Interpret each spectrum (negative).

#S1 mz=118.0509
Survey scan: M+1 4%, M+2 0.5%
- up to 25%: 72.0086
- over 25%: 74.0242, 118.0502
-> C4H9NO3, seen as [M-H]-; assigned to threonine, CC(O)C(N)C(=O)O. Class: Carboxylic acids and derivatives. Confidence 0.92. It comes off at 0.7 min. CE 35.
Candidates for C4H9NO3 [M-H]-, with the chance of each: threonine, CC(O)C(N)C(=O)O: 92% | none of these: 8%

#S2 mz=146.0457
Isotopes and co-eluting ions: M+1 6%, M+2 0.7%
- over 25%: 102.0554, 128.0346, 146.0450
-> C5H9NO4, seen as [M-H]-; assigned to glutamic acid, NC(CCC(=O)O)C(=O)O. Confidence 0.96. It comes off at 0.7 min. CE 35.
Candidates for C5H9NO4 [M-H]-, with the chance of each: glutamic acid, NC(CCC(=O)O)C(=O)O: 96% | none of these: 4%

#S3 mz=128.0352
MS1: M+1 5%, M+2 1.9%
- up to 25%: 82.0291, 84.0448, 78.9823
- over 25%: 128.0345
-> The ion is C5H6NO3-. Confidence 0.92. It comes off at 0.7 min. CE 35.

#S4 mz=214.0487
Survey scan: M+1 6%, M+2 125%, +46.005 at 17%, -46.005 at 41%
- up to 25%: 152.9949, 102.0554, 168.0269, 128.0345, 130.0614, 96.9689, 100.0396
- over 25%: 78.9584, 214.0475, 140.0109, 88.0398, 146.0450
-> The ion is C5H13NO6P-. Class: Glycerophospholipids. Confidence 1.00. It comes off at 0.8 min. CE 35.

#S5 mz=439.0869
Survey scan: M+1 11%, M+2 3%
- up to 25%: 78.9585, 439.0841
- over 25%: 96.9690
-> Ion C12H24O15P-, likely [M-H]- of C12H25O15P; structure open. Confidence 0.98. It comes off at 0.8 min. CE 35.
Candidates for C12H25O15P [M-H]-, with the chance of each: O=P(O)(O)OC(O)C(O)C(O)C(O)C(O)COC1OC(CO)C(O)C(O)C1O (in silico): 7% | O=P(O)(O)OCC(O)C(O)C(O)C(O)C(O)OCC1OC(O)C(O)C(O)C1O (in silico): 3% | none of these: 90%

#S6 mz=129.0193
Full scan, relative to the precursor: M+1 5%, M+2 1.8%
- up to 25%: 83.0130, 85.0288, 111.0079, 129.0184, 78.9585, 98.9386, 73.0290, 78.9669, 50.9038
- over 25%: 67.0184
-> The ion is C5H5O4-. Confidence 1.00. It comes off at 0.9 min. CE 35.

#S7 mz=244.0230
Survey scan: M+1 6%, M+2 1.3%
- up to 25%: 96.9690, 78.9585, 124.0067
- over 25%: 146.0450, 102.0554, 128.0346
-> Best ion formula, uncertain: C5H11NO8P-. Class: Carboxylic acids and derivatives. Confidence 0.72. It comes off at 0.9 min. CE 35.

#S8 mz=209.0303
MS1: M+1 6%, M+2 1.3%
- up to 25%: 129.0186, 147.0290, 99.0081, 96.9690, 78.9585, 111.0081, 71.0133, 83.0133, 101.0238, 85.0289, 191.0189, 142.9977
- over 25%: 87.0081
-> The ion is C6H9O8-. Confidence 1.00. It comes off at 0.9 min. CE 35.

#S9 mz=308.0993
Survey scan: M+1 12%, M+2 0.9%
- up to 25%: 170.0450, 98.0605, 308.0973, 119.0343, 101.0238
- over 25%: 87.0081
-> Level 2: N-acetylneuraminate | C11H19NO9 | [M-H]- | OC1CC(O)(C(=O)O)OC(C(O)C(O)CO)C1NC(C)=O Alternative with the same formula: Aceneuramic acid (CC(=O)NC(C(O)CC(=O)C(=O)O)C(O)C(O)C(O)CO). (Organic oxygen compounds > Organooxygen compounds). It comes off at 0.9 min. CE 35.

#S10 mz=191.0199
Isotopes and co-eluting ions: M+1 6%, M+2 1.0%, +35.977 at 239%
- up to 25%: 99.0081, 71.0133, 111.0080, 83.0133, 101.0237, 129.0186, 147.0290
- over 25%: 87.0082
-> The ion is C6H7O7-. Confidence 1.00. It comes off at 0.9 min. CE 35.

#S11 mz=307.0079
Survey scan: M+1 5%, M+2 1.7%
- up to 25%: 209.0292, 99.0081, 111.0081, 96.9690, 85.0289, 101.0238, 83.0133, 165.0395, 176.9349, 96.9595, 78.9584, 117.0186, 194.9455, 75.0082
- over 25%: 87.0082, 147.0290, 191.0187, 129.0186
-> The ion is C6H12O12P-. Another ion of the same compound would help confirm this. Confidence 0.90. It comes off at 1.1 min. CE 35.

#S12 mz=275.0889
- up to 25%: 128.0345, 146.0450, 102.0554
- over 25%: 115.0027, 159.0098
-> Ion C10H15N2O7-, likely [M-H]- of C10H16N2O7; structure open. Class: Carboxylic acids and derivatives. Confidence 0.94. It comes off at 1.1 min. CE 35.
Candidates for C10H16N2O7 [M-H]-, with the chance of each: .gamma.-Glutamyl-L-glutamic Acid, NC(CCC(=O)NC(CCC(=O)O)C(=O)O)C(=O)O: 26% | Glu-glu, NC(CCC(=O)O)C(=O)NC(CCC(=O)O)C(=O)O: 10% | none of these: 64%

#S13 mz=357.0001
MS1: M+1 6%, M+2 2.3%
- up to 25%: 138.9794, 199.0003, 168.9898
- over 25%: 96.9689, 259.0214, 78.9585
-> The ion is C6H15O13P2-. Confidence 0.99. It comes off at 1.2 min. CE 35.

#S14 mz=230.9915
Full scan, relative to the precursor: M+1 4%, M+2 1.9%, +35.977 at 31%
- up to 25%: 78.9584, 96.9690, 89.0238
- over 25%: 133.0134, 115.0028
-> Ion C4H8O9P-, likely [M-H]- of C4H9O9P; structure open. Confidence 0.85. It comes off at 1.2 min. CE 35.

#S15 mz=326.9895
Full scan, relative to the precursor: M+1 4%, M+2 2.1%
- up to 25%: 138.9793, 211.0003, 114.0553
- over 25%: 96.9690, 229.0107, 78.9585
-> The ion is C5H13O12P2-. Confidence 0.99. It comes off at 1.2 min. CE 35.

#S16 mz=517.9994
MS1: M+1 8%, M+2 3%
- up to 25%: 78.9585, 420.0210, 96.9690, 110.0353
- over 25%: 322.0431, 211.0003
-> Not annotated. It comes off at 1.2 min. CE 35.

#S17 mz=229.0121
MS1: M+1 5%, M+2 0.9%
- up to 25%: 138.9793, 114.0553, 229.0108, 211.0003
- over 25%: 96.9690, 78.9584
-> The ion is C5H10O8P-. Confidence 1.00. It comes off at 1.3 min. CE 35.

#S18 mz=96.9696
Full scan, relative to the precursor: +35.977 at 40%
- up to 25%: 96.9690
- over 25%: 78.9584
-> The ion is H2O4P-. May be an in-source fragment. Confidence 0.97. It comes off at 1.4 min. CE 35.

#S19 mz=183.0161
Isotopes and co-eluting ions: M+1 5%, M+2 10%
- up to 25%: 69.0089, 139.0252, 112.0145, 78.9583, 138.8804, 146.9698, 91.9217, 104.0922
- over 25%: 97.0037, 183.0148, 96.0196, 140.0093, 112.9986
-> Ion C5H3N4O4-, likely [M-H]- of C5H4N4O4; structure open. Confidence 0.99. It comes off at 1.4 min. CE 35.
Candidates for C5H4N4O4 [M-H]-, with the chance of each: 5-Hydroxyisourate, O=C1N=C(O)C2(O)NC(O)=NC2=N1: 30% | 1,3,6,8-Tetraazaspiro[4.4]nonane-2,4,7,9-tetrone, O=C1NC(=O)C2(N1)NC(=O)NC2=O: 16% | 1-hydroxy-7,9-dihydro-3H-purine-2,6,8-trione, O=c1[nH]c2[nH]c(=O)n(O)c(=O)c2[nH]1: 9% | O=C1NC(=O)C23NC(=O)NC2(N1)O3: 7% | 8,8-dihydroxy-3H-purine-2,6-dione, O=c1[nH]c(=O)c2c([nH]1)=NC(O)(O)N=2: 6% | none of these: 32%

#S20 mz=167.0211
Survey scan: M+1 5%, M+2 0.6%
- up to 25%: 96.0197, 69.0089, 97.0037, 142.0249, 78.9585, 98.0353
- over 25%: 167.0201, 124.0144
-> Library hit: Uric acid; C5H4N4O3; [M-H]-; O=c1[nH]c(=O)c2[nH]c(=O)[nH]c2[nH]1. Regioisomers cannot be ruled out by MS2. It comes off at 1.5 min. CE 35.

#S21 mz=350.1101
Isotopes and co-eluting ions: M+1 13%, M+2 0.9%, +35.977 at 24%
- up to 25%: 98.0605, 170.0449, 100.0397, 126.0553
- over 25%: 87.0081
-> The ion is C13H20NO10-. Class: Organooxygen compounds. Confidence 1.00. It comes off at 1.5 min. CE 35.

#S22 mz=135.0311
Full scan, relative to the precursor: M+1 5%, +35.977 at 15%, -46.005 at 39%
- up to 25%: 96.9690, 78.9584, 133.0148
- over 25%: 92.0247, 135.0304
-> The ion is C5H3N4O-. Confidence 0.92. It comes off at 1.6 min. CE 35.

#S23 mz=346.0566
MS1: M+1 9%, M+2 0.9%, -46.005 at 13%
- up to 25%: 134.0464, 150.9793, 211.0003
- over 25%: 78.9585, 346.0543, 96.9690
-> Level 2: adenosine 5'-monophosphate | C10H14N5O7P | [M-H]- | Nc1ncnc2c1ncn2C1OC(COP(=O)(O)O)C(O)C1O The spectrum does not separate it from 3'-AMP (Nc1ncnc2c1ncn2C1OC(CO)C(OP(=O)(O)O)C1O). It comes off at 1.7 min. CE 35.

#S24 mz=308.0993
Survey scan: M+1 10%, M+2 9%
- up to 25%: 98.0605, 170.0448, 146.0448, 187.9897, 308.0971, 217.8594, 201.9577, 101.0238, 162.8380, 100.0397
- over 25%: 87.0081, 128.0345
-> Ion C11H18NO9-, likely [M-H]- of C11H19NO9; structure open. Class: Organooxygen compounds. Confidence 0.98. It comes off at 1.8 min. CE 35.
Candidates for C11H19NO9 [M-H]-, with the chance of each: N-acetylneuraminate, CC(=O)NC1C(O)CC(O)(C(=O)O)OC1C(O)C(O)CO: 30% | Aceneuramic acid, CC(=O)NC(C(O)CC(=O)C(=O)O)C(O)C(O)C(O)CO: 15% | 3-acetyl-5-amino-4,6,7,8,9-pentahydroxy-2-oxononanoic acid, CC(=O)C(C(=O)C(=O)O)C(O)C(N)C(O)C(O)C(O)CO: 9% | NC(CCC(=O)O)C(=O)OC(C=O)C(O)C(O)C(O)CO: 6% | none of these: 40%

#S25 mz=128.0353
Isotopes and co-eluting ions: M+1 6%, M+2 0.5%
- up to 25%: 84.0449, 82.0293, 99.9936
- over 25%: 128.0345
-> The ion is C5H6NO3-. Confidence 0.95. It comes off at 1.8 min. CE 35.

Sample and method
Source: Homo sapiens
Mass spectrometer: Thermo Fusion Tribrid Orbitrap
Study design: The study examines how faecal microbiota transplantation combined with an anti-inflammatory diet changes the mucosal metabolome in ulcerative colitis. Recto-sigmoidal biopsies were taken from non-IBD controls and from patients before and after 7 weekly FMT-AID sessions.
Clinical group: non-IBD control
Treatment: none (non-IBD control)
Material: colon biopsy
This injection: sample source: Biopsy; factor: Control
Title: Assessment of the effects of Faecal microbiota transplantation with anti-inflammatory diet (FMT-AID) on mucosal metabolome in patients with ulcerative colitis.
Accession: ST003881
